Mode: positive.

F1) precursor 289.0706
Tall, 50-100%: 123.0439 [C7H7O2+],135.0439 [C8H7O2+],139.0388 [C7H7O3+]
Medium, 15-50%: 111.0440 [C6H7O2+],127.0388 [C6H7O3+],149.0234 [C8H5O3+],151.0388 [C8H7O3+],163.0388 [C9H7O3+],259.0603 [C14H11O5+]
Short, 0-15%: 289.0714 [precursor]
Best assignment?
C15H13O6+; most likely C15H12O6 as [M+H]+. No structure assigned. Retention time: 0.7 min.
Candidates for C15H12O6 [M+H]+, with the chance of each: 2-(3,4-dihydroxyphenyl)-2H-chromene-3,5,7-triol, OC1=Cc2c(O)cc(O)cc2OC1c1ccc(O)c(O)c1 (12%); Oc1ccc2c(c1)OC1c3c(O)cc(O)cc3OC2C1O (6%); 2-(2,6-dihydroxyphenyl)-5,7-dihydroxy-4H-chromen-3-one, O=C1Cc2c(O)cc(O)cc2OC1c1c(O)cccc1O (5%); other (77%)

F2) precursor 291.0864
Tall, 50-100%: 123.0439 [C7H7O2+],139.0388 [C7H7O3+]
Medium, 15-50%: 147.0439 [C9H7O2+]
Short, 0-15%: 161.0595 [C10H9O2+],165.0546 [C9H9O3+],207.0649 [C11H11O4+],291.0854 [precursor]
Identity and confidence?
C15H14O6, seen as [M+H]+. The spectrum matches epicatechin, c1cc(O)c(O)cc1C1Oc2cc(O)cc(O)c2CC1O (MSI level 2). Alternative with the same formula: 3`,4,4`,5,7-Pentahydroxyflavan (Oc1cc(O)c2c(c1)OC(c1ccc(O)c(O)c1)CC2O). Class: Flavonoids. Retention time: 0.7 min.

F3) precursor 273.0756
Tall, 50-100%: 119.0491 [C8H7O+],123.0439 [C7H7O2+]
Medium, 15-50%: 95.0491 [C6H7O+],107.0491 [C7H7O+],147.0439 [C9H7O2+],149.0233 [C8H5O3+],151.0388 [C8H7O3+],215.0701 [C13H11O3+],243.0651 [C14H11O4+],273.0752 [precursor]
What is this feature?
The ion is C15H13O5+. Retention time: 0.7 min.

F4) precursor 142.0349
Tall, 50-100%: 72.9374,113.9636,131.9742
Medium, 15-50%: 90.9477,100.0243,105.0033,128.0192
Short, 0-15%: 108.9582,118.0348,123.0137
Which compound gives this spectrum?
Not annotated. Retention time: 0.6 min.

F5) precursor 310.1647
Tall, 50-100%: 251.0913 [C13H15O5+ (piece *CCOC(=O)C=Cc1cc(OC)c(O)c(OC)c1)]
Medium, 15-50%: 175.0389
Short, 0-15%: 119.0491 [C8H7O+],147.0439 [C9H7O2+ coumaroyl acylium],207.0651 [C11H11O4+ (piece *C(=O)C=Cc1cc(OC)c(O)c(OC)c1)],310.1672 [precursor]
Which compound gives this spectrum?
[M]+, C16H24NO5, COc1cc(C=CC(=O)OCC[N+](C)(C)C)cc(OC)c1O, Sinapine [level 2]. (Cinnamic acids and derivatives). Retention time: 0.7 min.

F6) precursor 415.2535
Tall, 50-100%: 89.0597 [C4H9O2+ (piece *CCOCCO)],133.0858
Short, 0-15%: 70.0655,87.0440 [C4H7O2+],177.1119 [C8H17O4+ (piece *CCOCCOCCOCCO)]
Identity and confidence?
Best structure, with high confidence: Nonaethylene glycol, OCCOCCOCCOCCOCCOCCOCCOCCOCCO (C18H38O10, [M+H]+). Class: Organooxygen compounds. Retention time: 0.7 min.
Candidates for C18H38O10 [M+H]+, with the chance of each: Nonaethylene glycol, OCCOCCOCCOCCOCCOCCOCCOCCOCCO (92%); other (8%)

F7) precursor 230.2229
Tall, 50-100%: 72.0810 [C4H10N+],142.1226 [C8H16NO+],230.2225 [precursor]
Medium, 15-50%: 156.1383 [C9H18NO+],213.1959 [C12H25N2O+],215.0941
Short, 0-15%: 84.0808 [C5H10N+],100.0755 [C5H10NO+],112.1120 [C7H14N+],159.1491 [C8H19N2O+]
Which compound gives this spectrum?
C12H28N3O+; most likely C12H27N3O as [M+H]+. No structure assigned. Class: Carboximidic acids and derivatives. Retention time: 0.6 min.
Candidates for C12H27N3O [M+H]+, with the chance of each: CCCCC(=O)NCCCNCCCCN (in silico) (11%); CC(C)CC(=O)NCCCNCCCCN (in silico) (5%); other (84%)

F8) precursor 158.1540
Tall, 50-100%: 84.0809 [C5H10N+],158.1538 [precursor]
Medium, 15-50%: 125.0024
Short, 0-15%: 70.0654 [C4H8N+],84.9597,97.0076,106.9919,111.9683,123.1169,128.9509
Identity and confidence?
C9H20NO+; most likely C9H19NO as [M+H]+. No structure assigned. Retention time: 0.6 min.

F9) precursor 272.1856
Tall, 50-100%: 272.1856 [precursor]
Medium, 15-50%: 123.1167
Short, 0-15%: 81.0700 [C6H9+],84.0809 [C5H10N+],84.9598,115.0389 [C5H7O3+],119.0490 [C8H7O+],123.0439 [C7H7O2+],140.1431 [C9H18N+],192.9099
Which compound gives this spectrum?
C14H26NO4+; most likely C14H25NO4 as [M+H]+. No structure assigned. Retention time: 0.7 min.
Candidates for C14H25NO4 [M+H]+, with the chance of each: COC(=O)CCC(=O)OC1CC(C)(C)NC(C)(C)C1 (38%); CC1(C)CC(OC(=O)CCCC(=O)O)CC(C)(C)N1 (37%); other (25%)

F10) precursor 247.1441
Tall, 50-100%: 146.0600 [C9H8NO+],188.0705 [C11H10NO2+]
Short, 0-15%: 118.0650 [C8H8N+],144.0807 [C10H10N+],170.0599 [C11H8NO+],247.1437 [precursor]
Annotation?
The ion is C14H19N2O2+. Class: Indoles and derivatives. Retention time: 0.7 min.

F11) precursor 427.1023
Tall, 50-100%: 139.0388 [C7H7O3+],287.0548 [C15H11O6+]
Medium, 15-50%: 123.0439 [C7H7O2+],163.0390 [C9H7O3+],247.0598 [C13H11O5+],257.0441 [C14H9O5+],275.0548 [C14H11O6+],283.0599 [C16H11O5+],409.0912 [C22H17O8+]
Short, 0-15%: 203.0338 [C11H7O4+]
Annotation?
The ion is C22H19O9+. Retention time: 0.7 min.

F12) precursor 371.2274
Tall, 50-100%: 89.0597 [C4H9O2+ (piece *CCOCCO)],133.0857
Short, 0-15%: 70.0655,87.0439 [C4H7O2+],126.0907,144.0807,177.1127 [C8H17O4+ (piece *CCOCCOCCOCCO)],211.1441
What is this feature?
Best structure, with high confidence: Octaethylene glycol, OCCOCCOCCOCCOCCOCCOCCOCCO (C16H34O9, [M+H]+). Class: Organooxygen compounds. Retention time: 0.7 min.
Candidates for C16H34O9 [M+H]+, with the chance of each: Octaethylene glycol, OCCOCCOCCOCCOCCOCCOCCOCCO (90%); other (10%)

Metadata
Organisms in the study include: Homo sapiens, Solanum lycopersicum
Instrument: Q Exactive
Method: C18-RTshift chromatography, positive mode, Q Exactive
Material: mixture of extracts
Group: mixture percent fecal 1_fecal 2_tomato_serum: 75_0_0_25
Extract: 70/30 methanol/water, SPE
Title: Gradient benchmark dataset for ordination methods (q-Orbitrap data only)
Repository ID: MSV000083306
